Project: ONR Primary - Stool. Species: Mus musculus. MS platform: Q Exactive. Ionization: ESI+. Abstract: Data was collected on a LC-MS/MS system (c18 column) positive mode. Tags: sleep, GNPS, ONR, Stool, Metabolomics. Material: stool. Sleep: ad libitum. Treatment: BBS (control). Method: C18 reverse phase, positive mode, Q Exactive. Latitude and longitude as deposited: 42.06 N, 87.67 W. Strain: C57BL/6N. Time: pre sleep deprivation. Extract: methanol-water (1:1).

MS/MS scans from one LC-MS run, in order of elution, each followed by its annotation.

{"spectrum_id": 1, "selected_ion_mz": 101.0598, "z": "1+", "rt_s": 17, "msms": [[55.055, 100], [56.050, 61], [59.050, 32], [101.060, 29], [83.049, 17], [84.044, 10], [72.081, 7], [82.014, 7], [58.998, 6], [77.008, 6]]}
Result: C5H9O2+; most likely C5H8O2 as [M+H]+. No structure assigned.
Chance of each structure for C5H8O2 [M+H]+: 5-valerolactone, O=C1CCCCO1 (24%) | 4-pentenoic acid, C=CCCC(=O)O (5%) | Gamma-Valerolactone, CC1CCC(=O)O1 (5%) | Glutaraldehyde, O=CCCCC=O (3%) | not listed (63%)
Peak formulas, by exact mass: m/z 101.060 precursor | m/z 83.049 C5H7O+ (H2O lost) | m/z 59.050 C3H7O+ (C2H2O lost) | m/z 55.055 C4H7+ (CH2O2 lost)

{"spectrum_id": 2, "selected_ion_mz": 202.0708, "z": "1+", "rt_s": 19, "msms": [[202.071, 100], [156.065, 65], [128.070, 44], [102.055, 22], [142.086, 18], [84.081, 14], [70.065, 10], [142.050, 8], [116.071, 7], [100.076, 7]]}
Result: Ion formula C8H12NO5+; adduct and structure open.
Peak formulas, by exact mass: m/z 202.071 precursor | m/z 156.065 C7H10NO3+ (CH2O2 lost) | m/z 142.050 C6H8NO3+ (C2H4O2 lost) | m/z 128.070 C6H10NO2+ (C2H2O3 lost) | m/z 116.071 C5H10NO2+ (C3H2O3 lost) | m/z 102.055 C4H8NO2+ | m/z 100.076 C5H10NO+ | m/z 84.081 C5H10N+ | m/z 70.065 C4H8N+

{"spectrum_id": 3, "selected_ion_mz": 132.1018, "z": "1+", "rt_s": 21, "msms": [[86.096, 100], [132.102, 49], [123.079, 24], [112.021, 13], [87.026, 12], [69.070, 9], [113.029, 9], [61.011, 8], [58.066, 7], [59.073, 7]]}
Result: C6H14NO2+; most likely C6H13NO2 as [M+H]+. No structure assigned. Likely class: Carboxylic acids and derivatives.
Chance of each structure for C6H13NO2 [M+H]+: Leucine, CC(C)CC(N)C(=O)O (29%) | Isoleucine, CCC(C)C(N)C(=O)O (13%) | Norleucine, CCCCC(N)C(=O)O (3%) | not listed (55%)
Peak formulas, by exact mass: m/z 132.102 precursor | m/z 86.096 C5H12N+ (CH2O2 lost) | m/z 69.070 C5H9+ (CH5NO2 lost) | m/z 58.066 C3H8N+ (C3H6O2 lost)

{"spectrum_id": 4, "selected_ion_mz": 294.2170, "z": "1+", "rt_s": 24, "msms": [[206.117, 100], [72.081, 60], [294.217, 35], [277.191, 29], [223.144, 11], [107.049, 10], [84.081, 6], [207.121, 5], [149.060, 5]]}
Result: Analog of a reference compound (NCCCCNCCCNC(=O)C=Cc1ccccc1); mass difference +18.0106, +H2O. 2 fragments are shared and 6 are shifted. Ion formula C16H28N3O2+. Reads as water added: a hydrated form, or a less dehydrated ion of the same compound. The scaffold is a hypothesis.
Peak formulas, by exact mass: m/z 294.217 precursor | m/z 277.191 C16H25N2O2+ (NH3 lost) | m/z 223.144 C12H19N2O2+ (C4H9N lost) | m/z 206.117 C12H16NO2+ (C4H12N2 lost) | m/z 149.060 C9H9O2+ | m/z 72.081 C4H10N+

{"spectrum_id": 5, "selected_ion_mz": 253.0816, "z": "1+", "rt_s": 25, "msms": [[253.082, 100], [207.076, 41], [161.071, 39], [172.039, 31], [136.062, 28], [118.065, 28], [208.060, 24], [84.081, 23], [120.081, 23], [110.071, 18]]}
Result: C11H13N2O5+; most likely C11H12N2O5 as [M+H]+. No structure assigned.
Chance of each structure for C11H12N2O5 [M+H]+: 2-[(2-aminobenzoyl)amino]butanedioic acid, Nc1ccccc1C(=O)NC(CC(=O)O)C(=O)O (10%) | not listed (90%)
Peak formulas, by exact mass: m/z 253.082 precursor | m/z 208.060 C10H10NO4+ (CH3NO lost) | m/z 207.076 C10H11N2O3+ (CH2O2 lost) | m/z 172.039 C10H6NO2+ (CH7NO3 lost) | m/z 161.071 C9H9N2O+ (C2H4O4 lost) | m/z 120.081 C8H10N+ | m/z 118.065 C8H8N+ | m/z 84.081 C5H10N+

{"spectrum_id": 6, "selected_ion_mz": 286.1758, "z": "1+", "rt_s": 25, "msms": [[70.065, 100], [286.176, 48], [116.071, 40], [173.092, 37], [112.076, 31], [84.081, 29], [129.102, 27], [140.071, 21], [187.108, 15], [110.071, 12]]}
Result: C13H24N3O4+; most likely C13H23N3O4 as [M+H]+. No structure assigned. Likely class: Carboxylic acids and derivatives.
Chance of each structure for C13H23N3O4 [M+H]+: NCCCCCC(=O)NCC(=O)N1CCCC1C(=O)O (17%) | CC(=O)NC(CCCCN)C(=O)N1CCCC1C(=O)O (in silico) (7%) | not listed (76%)
Peak formulas, by exact mass: m/z 286.176 precursor | m/z 187.108 C8H15N2O3+ (C5H9NO lost) | m/z 173.092 C7H13N2O3+ | m/z 140.071 C7H10NO2+ | m/z 129.102 C6H13N2O+ | m/z 116.071 C5H10NO2+ | m/z 112.076 C6H10NO+ | m/z 110.071 C5H8N3+ | m/z 84.081 C5H10N+ | m/z 70.065 C4H8N+

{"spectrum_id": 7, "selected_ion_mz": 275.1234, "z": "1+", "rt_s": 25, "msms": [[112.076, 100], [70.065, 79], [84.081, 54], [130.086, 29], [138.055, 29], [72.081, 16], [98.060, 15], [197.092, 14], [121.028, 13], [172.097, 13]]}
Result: C11H19N2O6+; most likely C11H18N2O6 as [M+H]+. No structure assigned. Likely class: Carboxylic acids and derivatives.
Chance of each structure for C11H18N2O6 [M+H]+: CC(=O)NCCCC(NC(=O)CCC(=O)O)C(=O)O (in silico) (9%) | CC(=O)NC(CCCNC(=O)CCC(=O)O)C(=O)O (in silico) (6%) | not listed (85%)
Peak formulas, by exact mass: m/z 197.092 C9H13N2O3+ (C2H6O3 lost) | m/z 172.097 C8H14NO3+ | m/z 138.055 C7H8NO2+ | m/z 130.086 C6H12NO2+ | m/z 121.028 C7H5O2+ | m/z 112.076 C6H10NO+ | m/z 98.060 C5H8NO+ | m/z 84.081 C5H10N+ | m/z 72.081 C4H10N+ | m/z 70.065 C4H8N+

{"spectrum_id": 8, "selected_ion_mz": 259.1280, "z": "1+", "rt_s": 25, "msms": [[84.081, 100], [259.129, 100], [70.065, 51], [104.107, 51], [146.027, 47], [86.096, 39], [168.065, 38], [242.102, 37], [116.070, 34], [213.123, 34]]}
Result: C11H19N2O5+; most likely C11H18N2O5 as [M+H]+. No structure assigned. Likely class: Carboxylic acids and derivatives.
Chance of each structure for C11H18N2O5 [M+H]+: 2-(piperidine-2-carbonylamino)pentanedioic acid, O=C(O)CCC(NC(=O)C1CCCCN1)C(=O)O (6%) | gamma-L-Glutamyl-L-pipecolic acid, NC(CCC(=O)N1CCCCC1C(=O)O)C(=O)O (4%) | not listed (90%)
Peak formulas, by exact mass: m/z 259.129 precursor | m/z 242.102 C11H16NO5+ (NH3 lost) | m/z 213.123 C10H17N2O3+ (CH2O2 lost) | m/z 168.065 C8H10NO3+ (C3H9NO2 lost) | m/z 116.070 C5H10NO2+ | m/z 104.107 C5H14NO+ | m/z 86.096 C5H12N+ | m/z 84.081 C5H10N+ | m/z 70.065 C4H8N+

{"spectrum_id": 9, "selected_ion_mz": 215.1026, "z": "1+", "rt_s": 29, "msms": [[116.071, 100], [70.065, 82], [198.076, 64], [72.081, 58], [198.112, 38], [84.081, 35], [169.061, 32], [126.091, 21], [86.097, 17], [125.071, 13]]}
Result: C9H15N2O4+; most likely C9H14N2O4 as [M+H]+. No structure assigned. Likely class: Carboxylic acids and derivatives.
Chance of each structure for C9H14N2O4 [M+H]+: NC(=O)CCC(=O)N1CCCC1C(=O)O (in silico) (16%) | not listed (84%)
Peak formulas, by exact mass: m/z 198.076 C9H12NO4+ (NH3 lost) | m/z 169.061 C7H9N2O3+ (C2H6O lost) | m/z 126.091 C7H12NO+ (C2H3NO3 lost) | m/z 125.071 C6H9N2O+ (C3H6O3 lost) | m/z 116.071 C5H10NO2+ (C4H5NO2 lost) | m/z 86.097 C5H12N+ | m/z 84.081 C5H10N+ | m/z 72.081 C4H10N+ | m/z 70.065 C4H8N+

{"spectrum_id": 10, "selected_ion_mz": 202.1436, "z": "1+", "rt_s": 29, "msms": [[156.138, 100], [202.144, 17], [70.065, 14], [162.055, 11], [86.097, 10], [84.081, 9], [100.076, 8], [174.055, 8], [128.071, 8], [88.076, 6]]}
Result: C10H20NO3+; most likely C10H19NO3 as [M+H]+. No structure assigned. Likely class: Carboxylic acids and derivatives.
Peak formulas, by exact mass: m/z 202.144 precursor | m/z 156.138 C9H18NO+ (CH2O2 lost) | m/z 128.071 C6H10NO2+ (C4H10O lost) | m/z 100.076 C5H10NO+ | m/z 88.076 C4H10NO+ | m/z 86.097 C5H12N+ | m/z 84.081 C5H10N+ | m/z 70.065 C4H8N+

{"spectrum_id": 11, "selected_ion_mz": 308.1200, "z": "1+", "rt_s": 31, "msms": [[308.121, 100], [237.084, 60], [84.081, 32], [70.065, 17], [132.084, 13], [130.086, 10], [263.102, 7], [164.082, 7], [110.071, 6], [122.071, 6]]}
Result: C12H19N3NaO5+; most likely C12H19N3O5 as [M+Na]+. No structure assigned.
Peak formulas, by exact mass: m/z 308.121 precursor | m/z 237.084 C9H14N2NaO4+ (C3H5NO lost) | m/z 164.082 C8H10N3O+ | m/z 130.086 C6H12NO2+ | m/z 122.071 C6H8N3+ | m/z 110.071 C5H8N3+ | m/z 84.081 C5H10N+ | m/z 70.065 C4H8N+

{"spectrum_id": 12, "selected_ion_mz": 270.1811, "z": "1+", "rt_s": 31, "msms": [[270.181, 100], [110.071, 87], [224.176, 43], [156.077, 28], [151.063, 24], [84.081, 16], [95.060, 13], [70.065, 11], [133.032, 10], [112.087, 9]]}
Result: C13H24N3O3+; most likely C13H23N3O3 as [M+H]+. No structure assigned. Likely class: Carboxylic acids and derivatives.
Peak formulas, by exact mass: m/z 270.181 precursor | m/z 224.176 C12H22N3O+ (CH2O2 lost) | m/z 156.077 C6H10N3O2+ | m/z 151.063 C8H9NO2+• | m/z 112.087 C5H10N3+ | m/z 110.071 C5H8N3+ | m/z 95.060 C5H7N2+ | m/z 84.081 C5H10N+ | m/z 70.065 C4H8N+

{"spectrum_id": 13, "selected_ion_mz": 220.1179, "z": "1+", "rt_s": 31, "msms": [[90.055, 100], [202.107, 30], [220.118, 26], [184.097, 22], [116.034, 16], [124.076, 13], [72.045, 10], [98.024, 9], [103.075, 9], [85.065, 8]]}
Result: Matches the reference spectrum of pantothenic acid. Formula C9H17NO5, ion [M+H]+, structure CC(C)(CO)C(O)C(=O)NCCC(=O)O. Class: Organooxygen compounds.
Peak formulas, by exact mass: m/z 220.118 precursor | m/z 202.107 C9H16NO4+ (H2O lost) | m/z 184.097 C9H14NO3+ (2 H2O lost) | m/z 124.076 C7H10NO+ (C2H8O4 lost) | m/z 116.034 C4H6NO3+ from *C(=O)NCCC(=O)O | m/z 103.075 C5H11O2+ from *C(O)C(C)(C)CO | m/z 98.024 C4H4NO2+ | m/z 90.055 C3H8NO2+ | m/z 85.065 C5H9O+ | m/z 72.045 C3H6NO+

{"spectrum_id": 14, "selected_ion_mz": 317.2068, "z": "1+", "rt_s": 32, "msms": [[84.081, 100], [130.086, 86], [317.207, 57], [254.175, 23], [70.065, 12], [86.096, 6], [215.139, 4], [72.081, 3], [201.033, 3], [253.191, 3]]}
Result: C15H29N2O5+; most likely C15H28N2O5 as [M+H]+. No structure assigned. Likely class: Carboxylic acids and derivatives.
Chance of each structure for C15H28N2O5 [M+H]+: 9-[[(5S)-5-amino-5-carboxypentyl]amino]-9-oxononanoic acid, NC(CCCCNC(=O)CCCCCCCC(=O)O)C(=O)O (30%) | 9-[[(1S)-5-amino-1-carboxypentyl]amino]-9-oxononanoic acid, NCCCCC(NC(=O)CCCCCCCC(=O)O)C(=O)O (in silico) (9%) | not listed (61%)
Peak formulas, by exact mass: m/z 317.207 precursor | m/z 254.175 C14H24NO3+ (CH5NO2 lost) | m/z 215.139 C10H19N2O3+ | m/z 130.086 C6H12NO2+ | m/z 86.096 C5H12N+ | m/z 84.081 C5H10N+ | m/z 70.065 C4H8N+

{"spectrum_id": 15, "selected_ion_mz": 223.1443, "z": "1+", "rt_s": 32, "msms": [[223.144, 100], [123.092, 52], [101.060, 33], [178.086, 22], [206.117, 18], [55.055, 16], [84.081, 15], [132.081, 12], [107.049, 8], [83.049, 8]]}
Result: Best ion formula, uncertain: C12H19N2O2+.
Peak formulas, by exact mass: m/z 223.144 precursor | m/z 206.117 C12H16NO2+ (NH3 lost) | m/z 178.086 C10H12NO2+ (C2H7N lost) | m/z 132.081 C9H10N+ (C3H9NO2 lost) | m/z 123.092 C7H11N2+ | m/z 107.049 C7H7O+ | m/z 101.060 C5H9O2+ | m/z 84.081 C5H10N+ | m/z 83.049 C5H7O+ | m/z 55.055 C4H7+

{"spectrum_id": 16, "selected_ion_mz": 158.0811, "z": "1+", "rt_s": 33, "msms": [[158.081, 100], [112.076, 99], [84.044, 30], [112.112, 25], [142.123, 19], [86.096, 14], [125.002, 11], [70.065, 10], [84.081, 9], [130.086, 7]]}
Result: Ion formula C7H12NO3+; adduct and structure open. Likely class: Carboxylic acids and derivatives.
Chance of each structure: 2-(ethylamino)pentanedioic acid, CCNC(CCC(=O)O)C(=O)O as [M+H-H2O]+ (10%) | 1-ethyl-5-oxopyrrolidine-2-carboxylic acid, CCN1C(=O)CCC1C(=O)O as [M+H]+ (6%) | not listed (84%)
Peak formulas, by exact mass: m/z 158.081 precursor | m/z 130.086 C6H12NO2+ (CO lost) | m/z 112.076 C6H10NO+ (CH2O2 lost) | m/z 86.096 C5H12N+ (C2O3 lost) | m/z 84.081 C5H10N+ (C2H2O3 lost) | m/z 84.044 C4H6NO+ (C3H6O2 lost) | m/z 70.065 C4H8N+ (C3H4O3 lost)

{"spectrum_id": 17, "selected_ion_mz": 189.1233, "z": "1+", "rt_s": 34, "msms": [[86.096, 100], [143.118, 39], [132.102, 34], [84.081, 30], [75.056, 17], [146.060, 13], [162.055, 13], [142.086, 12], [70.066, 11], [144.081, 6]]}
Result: Tentative: Gly-Ile (C8H16N2O3, [M+H]+), C(C)(CC)C(NC(=O)CN)C(=O)O, or a close isomer. Class: Carboxylic acids and derivatives.
Peak formulas, by exact mass: m/z 143.118 C7H15N2O+ (CH2O2 lost) | m/z 132.102 C6H14NO2+ (C2H3NO lost) | m/z 86.096 C5H12N+ | m/z 84.081 C5H10N+ | m/z 75.056 C2H7N2O+ | m/z 70.066 C4H8N+

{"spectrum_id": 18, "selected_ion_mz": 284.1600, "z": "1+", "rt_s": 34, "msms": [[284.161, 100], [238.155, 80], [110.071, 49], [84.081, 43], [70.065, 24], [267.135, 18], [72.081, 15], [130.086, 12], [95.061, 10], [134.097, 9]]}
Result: Ion formula C13H22N3O4+; adduct and structure open.
Peak formulas, by exact mass: m/z 284.161 precursor | m/z 267.135 C13H19N2O4+ (NH3 lost) | m/z 238.155 C12H20N3O2+ (CH2O2 lost) | m/z 134.097 C9H12N+ | m/z 130.086 C6H12NO2+ | m/z 110.071 C5H8N3+ | m/z 95.061 C5H7N2+ | m/z 84.081 C5H10N+ | m/z 72.081 C4H10N+ | m/z 70.065 C4H8N+

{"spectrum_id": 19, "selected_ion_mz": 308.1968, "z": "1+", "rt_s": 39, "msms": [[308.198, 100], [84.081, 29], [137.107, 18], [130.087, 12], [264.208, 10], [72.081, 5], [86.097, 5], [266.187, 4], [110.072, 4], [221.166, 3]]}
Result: Best ion formula, uncertain: C16H26N3O3+.
Peak formulas, by exact mass: m/z 308.198 precursor | m/z 266.187 C14H24N3O2+ (C2H2O lost) | m/z 264.208 C15H26N3O+ (CO2 lost) | m/z 137.107 C8H13N2+ | m/z 130.087 C6H12NO2+ | m/z 110.072 C5H8N3+ | m/z 86.097 C5H12N+ | m/z 84.081 C5H10N+ | m/z 72.081 C4H10N+

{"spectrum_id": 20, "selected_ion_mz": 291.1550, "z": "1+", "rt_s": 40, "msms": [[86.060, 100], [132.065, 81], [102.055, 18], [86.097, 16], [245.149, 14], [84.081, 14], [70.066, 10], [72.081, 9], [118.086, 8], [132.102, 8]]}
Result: C12H23N2O6+; most likely C12H22N2O6 as [M+H]+. No structure assigned. Likely class: Carboxylic acids and derivatives.
Chance of each structure for C12H22N2O6 [M+H]+: CCC(C)C(NC(=O)CNC(C(=O)O)C(C)O)C(=O)O (in silico) (7%) | CC(C)CC(NC(=O)CNC(C(=O)O)C(C)O)C(=O)O (in silico) (6%) | not listed (87%)
Peak formulas, by exact mass: m/z 245.149 C11H21N2O4+ (CH2O2 lost) | m/z 132.102 C6H14NO2+ | m/z 132.065 C5H10NO3+ | m/z 118.086 C5H12NO2+ | m/z 102.055 C4H8NO2+ | m/z 86.097 C5H12N+ | m/z 86.060 C4H8NO+ | m/z 84.081 C5H10N+ | m/z 72.081 C4H10N+ | m/z 70.066 C4H8N+

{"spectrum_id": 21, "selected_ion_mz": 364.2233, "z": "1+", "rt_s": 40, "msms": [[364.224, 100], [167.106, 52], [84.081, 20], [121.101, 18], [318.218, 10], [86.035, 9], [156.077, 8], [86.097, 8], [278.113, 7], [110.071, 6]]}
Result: C19H30N3O4+ fits the precursor and fragments; [M+H]+ of C19H29N3O4. Structure not assigned.
Peak formulas, by exact mass: m/z 364.224 precursor | m/z 318.218 C18H28N3O2+ (CH2O2 lost) | m/z 278.113 C13H16N3O4+ (C6H14 lost) | m/z 167.106 C10H15O2+ | m/z 156.077 C6H10N3O2+ | m/z 121.101 C9H13+ | m/z 110.071 C5H8N3+ | m/z 86.097 C5H12N+ | m/z 84.081 C5H10N+

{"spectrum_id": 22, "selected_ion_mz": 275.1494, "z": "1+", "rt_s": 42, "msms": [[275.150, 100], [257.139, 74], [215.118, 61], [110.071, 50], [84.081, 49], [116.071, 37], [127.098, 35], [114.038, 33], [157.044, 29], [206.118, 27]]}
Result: Ion formula C14H19N4O2+; adduct and structure open.
Peak formulas, by exact mass: m/z 275.150 precursor | m/z 257.139 C14H17N4O+ (H2O lost) | m/z 215.118 C13H15N2O+ (CH4N2O lost) | m/z 206.118 C12H16NO2+ (C2H3N3 lost) | m/z 127.098 C5H11N4+ | m/z 116.071 C5H10NO2+ | m/z 110.071 C5H8N3+ | m/z 84.081 C5H10N+

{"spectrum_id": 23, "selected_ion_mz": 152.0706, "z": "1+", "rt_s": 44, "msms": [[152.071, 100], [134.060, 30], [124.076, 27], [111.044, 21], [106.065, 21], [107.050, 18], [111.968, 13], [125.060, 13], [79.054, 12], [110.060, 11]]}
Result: Ion formula C8H10NO2+; adduct and structure open.
Peak formulas, by exact mass: m/z 152.071 precursor | m/z 134.060 C8H8NO+ (H2O lost) | m/z 125.060 C7H9O2+ (HCN lost) | m/z 124.076 C7H10NO+ (CO lost) | m/z 111.044 C6H7O2+ (C2H3N lost) | m/z 110.060 C6H8NO+ (C2H2O lost) | m/z 107.050 C7H7O+ (CH3NO lost) | m/z 106.065 C7H8N+ (CH2O2 lost) | m/z 79.054 C6H7+ (C2H3NO2 lost)

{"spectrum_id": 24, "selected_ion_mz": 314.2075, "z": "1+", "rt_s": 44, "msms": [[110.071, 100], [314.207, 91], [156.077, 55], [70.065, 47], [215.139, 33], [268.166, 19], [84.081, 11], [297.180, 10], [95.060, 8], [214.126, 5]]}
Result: Best formula C15H27N3O4 as [M+H]+; not identified further.
Peak formulas, by exact mass: m/z 314.207 precursor | m/z 297.180 C15H25N2O4+ (NH3 lost) | m/z 268.166 C13H22N3O3+ (C2H6O lost) | m/z 215.139 C10H19N2O3+ (C5H9NO lost) | m/z 156.077 C6H10N3O2+ | m/z 110.071 C5H8N3+ | m/z 95.060 C5H7N2+ | m/z 84.081 C5H10N+ | m/z 70.065 C4H8N+

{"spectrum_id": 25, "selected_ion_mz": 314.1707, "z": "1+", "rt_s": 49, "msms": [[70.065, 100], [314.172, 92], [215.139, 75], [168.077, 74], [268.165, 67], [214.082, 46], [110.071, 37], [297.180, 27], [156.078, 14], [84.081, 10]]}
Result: C14H24N3O5+; most likely C14H23N3O5 as [M+H]+. No structure assigned. Likely class: Carboxylic acids and derivatives.
Peak formulas, by exact mass: m/z 314.172 precursor | m/z 268.165 C13H22N3O3+ (CH2O2 lost) | m/z 215.139 C10H19N2O3+ (C4H5NO2 lost) | m/z 214.082 C8H12N3O4+ | m/z 168.077 C7H10N3O2+ | m/z 110.071 C5H8N3+ | m/z 84.081 C5H10N+ | m/z 70.065 C4H8N+

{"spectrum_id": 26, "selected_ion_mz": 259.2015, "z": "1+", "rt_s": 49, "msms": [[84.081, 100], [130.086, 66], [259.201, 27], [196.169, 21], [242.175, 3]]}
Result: C13H27N2O3+; most likely C13H26N2O3 as [M+H]+. No structure assigned. Likely class: Carboxylic acids and derivatives.
Peak formulas, by exact mass: m/z 259.201 precursor | m/z 196.169 C12H22NO+ (CH5NO2 lost) | m/z 130.086 C6H12NO2+ | m/z 84.081 C5H10N+

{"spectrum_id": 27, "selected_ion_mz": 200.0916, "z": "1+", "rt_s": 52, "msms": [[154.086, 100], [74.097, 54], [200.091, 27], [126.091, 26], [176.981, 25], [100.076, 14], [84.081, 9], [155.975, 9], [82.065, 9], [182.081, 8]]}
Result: Ion formula C9H14NO4+; adduct and structure open.
Chance of each structure for C9H13NO4 [M+H]+: 1-(2-oxopropanoyl)piperidine-2-carboxylic acid, CC(=O)C(=O)N1CCCCC1C(=O)O (24%) | 1-(2-oxobutanoyl)pyrrolidine-2-carboxylic acid, CCC(=O)C(=O)N1CCCC1C(=O)O (6%) | not listed (70%)
Peak formulas, by exact mass: m/z 200.091 precursor | m/z 182.081 C9H12NO3+ (H2O lost) | m/z 154.086 C8H12NO2+ (CH2O2 lost) | m/z 126.091 C7H12NO+ (C2H2O3 lost) | m/z 100.076 C5H10NO+ | m/z 84.081 C5H10N+ | m/z 82.065 C5H8N+

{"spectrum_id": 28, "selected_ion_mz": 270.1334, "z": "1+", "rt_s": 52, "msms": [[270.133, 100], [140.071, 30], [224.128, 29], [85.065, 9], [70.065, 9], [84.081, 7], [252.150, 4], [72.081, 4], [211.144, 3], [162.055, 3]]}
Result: Best ion formula, uncertain: C13H20NO5+.
Peak formulas, by exact mass: m/z 270.133 precursor | m/z 224.128 C12H18NO3+ (CH2O2 lost) | m/z 140.071 C7H10NO2+ | m/z 85.065 C5H9O+ | m/z 84.081 C5H10N+ | m/z 72.081 C4H10N+ | m/z 70.065 C4H8N+

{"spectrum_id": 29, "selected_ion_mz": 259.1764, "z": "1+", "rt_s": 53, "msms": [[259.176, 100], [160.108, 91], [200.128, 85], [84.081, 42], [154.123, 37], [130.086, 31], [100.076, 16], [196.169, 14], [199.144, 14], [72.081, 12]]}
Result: C11H23N4O3+; most likely C11H22N4O3 as [M+H]+. No structure assigned. Likely class: Carboxylic acids and derivatives.
Chance of each structure for C11H22N4O3 [M+H]+: CC(C)C(NC(=O)CCCCNC(=N)N)C(=O)O (in silico) (19%) | not listed (81%)
Peak formulas, by exact mass: m/z 259.176 precursor | m/z 200.128 C10H18NO3+ (CH5N3 lost) | m/z 199.144 C10H19N2O2+ (CH4N2O lost) | m/z 160.108 C6H14N3O2+ (C5H9NO lost) | m/z 154.123 C9H16NO+ | m/z 130.086 C6H12NO2+ | m/z 100.076 C5H10NO+ | m/z 84.081 C5H10N+ | m/z 72.081 C4H10N+

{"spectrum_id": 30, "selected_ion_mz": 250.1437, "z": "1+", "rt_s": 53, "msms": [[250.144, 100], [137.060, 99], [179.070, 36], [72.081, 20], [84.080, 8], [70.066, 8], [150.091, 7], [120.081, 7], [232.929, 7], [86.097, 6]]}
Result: Ion formula C14H20NO3+; adduct and structure open. Likely class: Phenols.
Peak formulas, by exact mass: m/z 250.144 precursor | m/z 179.070 C10H11O3+ (C4H9N lost) | m/z 150.091 C9H12NO+ | m/z 137.060 C8H9O2+ | m/z 120.081 C8H10N+ | m/z 86.097 C5H12N+ | m/z 84.080 C5H10N+ | m/z 72.081 C4H10N+ | m/z 70.066 C4H8N+

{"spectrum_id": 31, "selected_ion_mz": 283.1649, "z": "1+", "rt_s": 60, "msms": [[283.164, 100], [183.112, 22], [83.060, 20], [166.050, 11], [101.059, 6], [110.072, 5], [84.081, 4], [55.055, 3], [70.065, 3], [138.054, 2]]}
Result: Best ion formula, uncertain: C14H23N2O4+.
Chance of each structure for C14H23N2O4 [M]+: Cc1n(CCCCC(=O)O)cc[n+]1CCCCC(=O)O (in silico) (16%) | not listed (84%)
Peak formulas, by exact mass: m/z 283.164 precursor | m/z 183.112 C9H15N2O2+ | m/z 166.050 C8H8NO3+ | m/z 138.054 C7H8NO2+ | m/z 101.059 C5H9O2+ | m/z 84.081 C5H10N+ | m/z 83.060 C4H7N2+ | m/z 70.065 C4H8N+ | m/z 55.055 C4H7+

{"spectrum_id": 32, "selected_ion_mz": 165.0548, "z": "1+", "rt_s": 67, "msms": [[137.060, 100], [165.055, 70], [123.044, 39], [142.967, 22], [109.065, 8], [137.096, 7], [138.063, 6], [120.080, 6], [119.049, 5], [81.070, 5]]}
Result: Ion formula C9H9O3+; adduct and structure open.
Peak formulas, by exact mass: m/z 165.055 precursor | m/z 137.060 C8H9O2+ (CO lost) | m/z 123.044 C7H7O2+ (C2H2O lost) | m/z 119.049 C8H7O+ (CH2O2 lost) | m/z 109.065 C7H9O+ (C2O2 lost) | m/z 81.070 C6H9+ (C3O3 lost)

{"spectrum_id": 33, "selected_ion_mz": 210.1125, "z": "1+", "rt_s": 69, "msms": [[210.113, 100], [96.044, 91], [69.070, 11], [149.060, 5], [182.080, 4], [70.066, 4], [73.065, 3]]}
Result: Best ion formula, uncertain: C11H16NO3+.
Chance of each structure for C11H15NO3 [M+H]+: 6-(4-oxo-1-pyridinyl)hexanoic acid, O=C(O)CCCCCn1ccc(=O)cc1 (11%) | 6-pyridin-3-yloxyhexanoic acid, O=C(O)CCCCCOc1cccnc1 (5%) | not listed (84%)
Peak formulas, by exact mass: m/z 210.113 precursor | m/z 149.060 C9H9O2+ (C2H7NO lost) | m/z 96.044 C5H6NO+ | m/z 69.070 C5H9+

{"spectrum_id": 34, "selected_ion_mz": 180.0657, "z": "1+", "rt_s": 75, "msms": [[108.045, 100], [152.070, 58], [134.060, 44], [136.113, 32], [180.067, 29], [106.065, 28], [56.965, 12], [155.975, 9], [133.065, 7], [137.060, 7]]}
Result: Ion formula C9H10NO3+; adduct and structure open.
Chance of each structure: 2-[2-formyl-5-(hydroxymethyl)pyrrol-1-yl]propanoic acid, CC(C(=O)O)n1c(C=O)ccc1CO as [M+H-H2O]+ (in silico) (17%) | CC1C(=O)OCc2ccc(C=O)n21 as [M+H]+ (4%) | not listed (79%)
Peak formulas, by exact mass: m/z 180.067 precursor | m/z 152.070 C8H10NO2+ (CO lost) | m/z 137.060 C8H9O2+ (HNCO lost) | m/z 134.060 C8H8NO+ (CH2O2 lost) | m/z 108.045 C6H6NO+ (C3H4O2 lost) | m/z 106.065 C7H8N+ (C2H2O3 lost)

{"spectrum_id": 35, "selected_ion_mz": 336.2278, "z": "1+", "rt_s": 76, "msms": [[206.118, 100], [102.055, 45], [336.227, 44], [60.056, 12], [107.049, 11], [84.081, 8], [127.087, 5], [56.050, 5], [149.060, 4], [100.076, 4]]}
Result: C18H30N3O3+; most likely C18H29N3O3 as [M+H]+. No structure assigned.
Chance of each structure for C18H29N3O3 [M+H]+: CC(=O)NCCCCNCCCNC(=O)CCc1ccc(O)cc1 (in silico) (17%) | CC(=O)NCCCNCCCCNC(=O)CCc1ccc(O)cc1 (in silico) (4%) | not listed (79%)
Peak formulas, by exact mass: m/z 336.227 precursor | m/z 206.118 C12H16NO2+ | m/z 149.060 C9H9O2+ | m/z 127.087 C6H11N2O+ | m/z 107.049 C7H7O+ | m/z 102.055 C4H8NO2+ | m/z 84.081 C5H10N+ | m/z 56.050 C3H6N+

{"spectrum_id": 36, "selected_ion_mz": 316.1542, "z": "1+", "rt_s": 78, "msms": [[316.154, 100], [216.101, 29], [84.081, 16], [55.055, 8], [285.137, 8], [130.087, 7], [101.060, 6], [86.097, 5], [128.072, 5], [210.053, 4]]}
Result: Ion formula C18H22NO4+; adduct and structure open.
Peak formulas, by exact mass: m/z 316.154 precursor | m/z 285.137 C17H19NO3+• | m/z 216.101 C13H14NO2+ | m/z 130.087 C6H12NO2+ | m/z 101.060 C5H9O2+ | m/z 86.097 C5H12N+ | m/z 84.081 C5H10N+ | m/z 55.055 C4H7+

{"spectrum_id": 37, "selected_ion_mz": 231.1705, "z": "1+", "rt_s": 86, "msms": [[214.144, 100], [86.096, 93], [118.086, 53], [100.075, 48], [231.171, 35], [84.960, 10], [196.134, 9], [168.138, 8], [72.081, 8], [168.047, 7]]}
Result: C11H23N2O3+; most likely C11H22N2O3 as [M+H]+. No structure assigned. Likely class: Carboxylic acids and derivatives.
Chance of each structure for C11H22N2O3 [M+H]+: 2-(5-aminopentanoylamino)-4-methylpentanoic acid, CC(C)CC(NC(=O)CCCCN)C(=O)O (36%) | not listed (64%)
Peak formulas, by exact mass: m/z 231.171 precursor | m/z 214.144 C11H20NO3+ (NH3 lost) | m/z 196.134 C11H18NO2+ (H2O + NH3 lost) | m/z 168.138 C10H18NO+ (CH5NO2 lost) | m/z 118.086 C5H12NO2+ | m/z 100.075 C5H10NO+ | m/z 86.096 C5H12N+ | m/z 72.081 C4H10N+

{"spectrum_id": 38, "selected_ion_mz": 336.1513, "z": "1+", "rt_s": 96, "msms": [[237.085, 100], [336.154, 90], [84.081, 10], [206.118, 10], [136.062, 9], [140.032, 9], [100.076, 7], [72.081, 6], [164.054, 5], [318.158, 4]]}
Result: C14H23N3NaO5+; most likely C14H23N3O5 as [M+Na]+. No structure assigned.
Peak formulas, by exact mass: m/z 336.154 precursor | m/z 237.085 C9H14N2NaO4+ (C5H9NO lost) | m/z 206.118 C12H16NO2+ | m/z 164.054 C5H10NO5+ | m/z 140.032 C4H7NNaO3+ | m/z 100.076 C5H10NO+ | m/z 84.081 C5H10N+ | m/z 72.081 C4H10N+
